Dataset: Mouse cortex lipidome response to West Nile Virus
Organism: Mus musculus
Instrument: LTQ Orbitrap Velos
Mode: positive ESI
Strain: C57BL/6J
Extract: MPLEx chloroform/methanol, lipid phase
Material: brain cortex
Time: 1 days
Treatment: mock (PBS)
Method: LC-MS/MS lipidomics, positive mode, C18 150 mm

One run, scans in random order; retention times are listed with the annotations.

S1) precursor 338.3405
338.3408	100	precursor
321.3146	20	C22H41O+ loss of NH3
303.3039	20	C22H39+ loss of H2O + NH3
97.1010	12	C7H13+
135.1166	9	C10H15+
111.1167	8	C8H15+
114.0911	8	C6H12NO+
95.0854	8	C7H11+
109.1010	8	C8H13+
149.1321	7	C11H17+ loss of C11H27NO
128.1067	7	C7H14NO+
100.1119	6	C6H14N+
121.1009	6	C9H13+
123.1166	5	C9H15+
163.1478	5	C12H19+ loss of C10H25NO
142.1223	4	C8H16NO+ loss of C14H28
100.0755	4	C5H10NO+
156.1380	4	C9H18NO+ loss of C13H26
125.0958	4	C8H13O+
177.1632	4	C13H21+ loss of C9H23NO
153.1271	4	C10H17O+ loss of C12H27N
111.0803	3	C7H11O+
139.1115	3	C9H15O+ loss of C13H29N
170.1536	3	C10H20NO+ loss of C12H24
137.1322	3	C10H17+
125.1322	3	C9H17+
184.1693	3	C11H22NO+ loss of C11H22
198.1849	3	C12H24NO+ loss of C10H20
Annotation: Likely formula C22H43NO ([M+H]+, ion C22H44NO+). Likely class: Fatty Acyls. (p = 0.97). tR 37.2 min.

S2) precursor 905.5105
283.0184	100	C6H13NaO9P+
645.4844	18
623.5018	15
265.0079	5	C6H11NaO8P+
203.0521	3
415.2211	3
663.4943	3
95.0854	2
131.0852	1
91.0541	1
487.2212	1
109.1010	1
207.9975	1
119.0852	1
313.2729	1
93.0697	1
120.9658	1
Annotation: Lipid PI 38:6 (C47H79O13P, [M+Na]+); chains and positions are not fixed. (p = 0.98). tR 42.3 min.

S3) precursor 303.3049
303.3039	100	precursor
135.1165	24	C10H15+ loss of C12H24
149.1322	18	C11H17+ loss of C11H22
121.1009	17	C9H13+ loss of C13H26
163.1477	12	C12H19+ loss of C10H20
95.0854	9	C7H11+
109.1010	8	C8H13+ loss of C14H26
177.1634	7	C13H21+ loss of C9H18
107.0854	7	C8H11+ loss of C14H28
123.1166	5	C9H15+ loss of C13H24
191.1790	5	C14H23+ loss of C8H16
233.2258	4	C17H29+ loss of C5H10
93.0698	4	C7H9+
205.1946	4	C15H25+ loss of C7H14
247.2414	4	C18H31+ loss of C4H8
219.2101	4	C16H27+ loss of C6H12
97.1011	3	C7H13+
137.1321	3	C10H17+ loss of C12H22
261.2569	2	C19H33+ loss of C3H6
221.2258	2	C16H29+ loss of C6H10
151.1477	2	C11H19+ loss of C11H20
111.1167	2	C8H15+ loss of C14H24
207.2102	1	C15H27+ loss of C7H12
165.1632	1	C12H21+ loss of C10H18
193.1945	1
235.2415	1
179.1790	1
Annotation: The ion is C22H39+. (p = 1.00). tR 36.4 min.
Chance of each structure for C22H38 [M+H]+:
CCC=CCC=CCC=CCC=CCCCCCCCCC (in silico): 0.11
other: 0.89

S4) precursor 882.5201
697.5140	100
795.4814	42
91.0540	37	C7H7+
119.0852	37	C9H11+
131.0850	36	C10H11+
93.0697	32	C7H9+
882.5222	30	precursor
145.1008	29	C11H13+
117.0695	27	C9H9+
105.0695	26	C8H9+
133.1008	23	C10H13+
95.0853	23	C7H11+
107.0852	19	C8H11+
121.1010	19	C9H13+
385.2715	16
159.1165	14	C12H15+
387.2882	14	C25H39O3+
143.0853	14	C11H11+
173.1319	13	C13H17+
129.0697	13	C10H9+
147.1167	13	C11H15+
109.1004	10	C8H13+
135.1162	10	C10H15+
157.1003	10	C12H13+
207.9976	9
161.1320	9	C12H17+
201.1639	9	C15H21+
171.1169	8	C13H15+
Annotation: [M+H]+ of PS 44:11, C50H76NO10P (rule-based lipid annotation). tR 38.8 min.

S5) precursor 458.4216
325.3090	100	C21H41O2+ loss of C6H15NO2
458.4192	91	precursor
174.1484	38	C9H20NO2+
156.1378	7	C9H18NO+
440.4083	5	C27H54NO3+ loss of H2O
116.1067	1
98.0962	1
95.0854	1
Annotation: Likely formula C27H55NO4 ([M+H]+, ion C27H56NO4+). Likely class: Fatty Acyls. (p = 0.94). tR 39.1 min.
Chance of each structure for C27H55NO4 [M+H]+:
CCCCCCCCCCCCCCCCCC(=O)OC(C)CN(CC(C)O)CC(C)O (in silico): 0.10
other: 0.90

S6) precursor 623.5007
337.2725	100	C21H37O3+
95.0853	79	C7H11+
623.5013	70	precursor
119.0851	49	C9H11+
109.1009	47	C8H13+
133.1008	43	C10H13+
91.0540	43	C7H7+
105.0696	40	C8H9+
93.0696	38	C7H9+
121.1007	38	C9H13+
107.0854	34	C8H11+
203.1786	30	C15H23+
135.1164	24	C10H15+
147.1163	24	C11H15+
123.1165	22	C9H15+
131.0853	18	C10H11+
149.1325	15	C11H17+
117.0694	14	C9H9+
175.1476	14	C13H19+
161.1319	13	C12H17+
263.2354	13	C18H31O+
137.1320	13	C10H17+
97.1006	13	C7H13+
163.1473	11	C12H19+
391.2851	11	C24H39O4+
189.1626	11	C14H21+
145.1004	10	C11H13+
171.1160	9	C13H15+
Annotation: Likely formula C41H68O5 ([M+H-H2O]+, ion C41H67O4+). (p = 0.93). tR 39.5 min.

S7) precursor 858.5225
673.5209	100
771.5338	29	C46H76O7P+ loss of C2HNO3
651.5054	14
760.5549	12
207.8829	6
814.3330	2
799.5974	2
770.4424	1
574.3104	1
674.7035	1
691.6332	1
Annotation: Lipid: PS 42:9 (C48H76NO10P, [M+H]+). tR 41.7 min.

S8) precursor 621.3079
621.3092	100	precursor
433.1527	31	C19H31O7P2+ loss of C14H20
509.1844	21	C25H35O7P2+ loss of C8H16
271.2050	16	C19H27O+
279.1139	14	C15H20O3P+
453.1213	10	C21H27O7P2+ loss of C12H24
223.0513	9	C11H12O3P+
215.1425	8	C15H19O+
335.1760	8	C19H28O3P+
377.0903	5	C15H23O7P2+
147.1165	5	C11H15+
565.2454	3	C29H43O7P2+ loss of C4H8
244.9970	3	C5H11O7P2+
243.1738	3	C17H23O+
159.0800	3	C11H11O+
213.1634	2	C16H21+
295.1089	2	C15H20O4P+
321.0277	2	C11H15O7P2+
239.0465	2	C11H12O4P+
189.1634	2	C14H21+
193.0409	1
297.1247	1	C15H22O4P+
241.1946	1	C18H25+
397.0594	1	C17H19O7P2+
231.0765	1
121.1010	1
241.0613	1
197.1319	1
Annotation: Likely formula C33H50O7P2 ([M+H]+, ion C33H51O7P2+). Likely class: Benzene and substituted derivatives. (p = 0.96). tR 36.9 min.
Chance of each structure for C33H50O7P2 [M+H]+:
CC(C)(C)c1ccc(OP2OCC3(CO2)COP(=O)(Oc2ccc(C(C)(C)C)cc2C(C)(C)C)OC3)c(C(C)(C)C)c1: 0.30
CC(C)(C)c1ccc(OP2(=O)OCC3(CO2)COP(=O)(c2ccc(C(C)(C)C)cc2C(C)(C)C)OC3)c(C(C)(C)C)c1 (in silico): 0.04
other: 0.66

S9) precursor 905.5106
283.0183	100	C6H13NaO9P+
207.9975	17
645.4840	14
623.5015	8
337.2727	7	C21H37O3+
720.5021	7
120.9659	4
265.0078	4
203.0522	2
439.2214	2
119.0855	2
663.4911	2
698.5177	2
95.0854	2
91.0540	2
203.1789	1
133.1010	1
121.1010	1
105.0697	1
463.2202	1
905.5060	1	precursor
93.0698	1
Annotation: Likely formula C47H79O13P ([M+Na]+, ion C47H79NaO13P+). Likely class: Glycerophospholipids. (p = 0.98). tR 39.8 min.

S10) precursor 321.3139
321.3144	100	precursor
303.3039	19	C22H39+ loss of H2O
97.1010	12	C7H13+
95.0854	10	C7H11+
109.1010	9	C8H13+
111.1167	9	C8H15+
123.1166	6	C9H15+ loss of C13H26O
135.1165	6	C10H15+ loss of C12H26O
149.1321	5	C11H17+ loss of C11H24O
121.1009	4	C9H13+
137.1321	3	C10H17+ loss of C12H24O
125.1322	3	C9H17+ loss of C13H24O
163.1478	3	C12H19+ loss of C10H22O
111.0803	3	C7H11O+
177.1633	2	C13H21+ loss of C9H20O
151.1478	2	C11H19+ loss of C11H22O
97.0647	2	C6H9O+
107.0853	1	C8H11+
125.0957	1	C8H13O+ loss of C14H28
191.1791	1	C14H23+ loss of C8H18O
165.1633	1	C12H21+ loss of C10H20O
205.1948	1	C15H25+ loss of C7H16O
139.1113	1	C9H15O+ loss of C13H26
233.2253	1	C17H29+ loss of C5H12O
219.2100	1	C16H27+ loss of C6H14O
93.0697	1	C7H9+
221.2262	1	C16H29+ loss of C6H12O
247.2410	1	C18H31+ loss of C4H10O
Annotation: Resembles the [M+H-H2O]+ spectrum of Lactobacillic acid (CCCCCCC1CC1CCCCCCCCCC(=O)O, m/z 279.2682); the precursor differs by +C3H6. (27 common, 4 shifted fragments) That gives C22H41O+. tR 36.2 min.

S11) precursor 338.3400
338.3408	100	precursor
321.3147	40	C22H41O+ loss of NH3
303.3040	40	C22H39+ loss of H2O + NH3
97.1011	22	C7H13+
135.1166	16	C10H15+
111.1167	16	C8H15+
114.0911	15	C6H12NO+
149.1322	14	C11H17+ loss of C11H27NO
95.0854	14
109.1010	13	C8H13+
128.1067	12	C7H14NO+
121.1010	11	C9H13+
163.1478	10	C12H19+ loss of C10H25NO
142.1223	9	C8H16NO+ loss of C14H28
123.1166	9	C9H15+
100.0756	8
156.1380	8	C9H18NO+ loss of C13H26
177.1634	7	C13H21+ loss of C9H23NO
111.0803	6
125.0958	6
139.1114	6	C9H15O+ loss of C13H29N
184.1691	6	C11H22NO+ loss of C11H22
170.1536	6	C10H20NO+ loss of C12H24
125.1322	6	C9H17+
198.1848	5	C12H24NO+ loss of C10H20
153.1271	5	C10H17O+ loss of C12H27N
212.2004	5	C13H26NO+ loss of C9H18
226.2160	5	C14H28NO+ loss of C8H16
Annotation: [M+H]+ of FA 22:1 amide, C22H43NO; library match, given at the level the spectrum supports. Double-bond position and branching are not determined. tR 36.1 min.
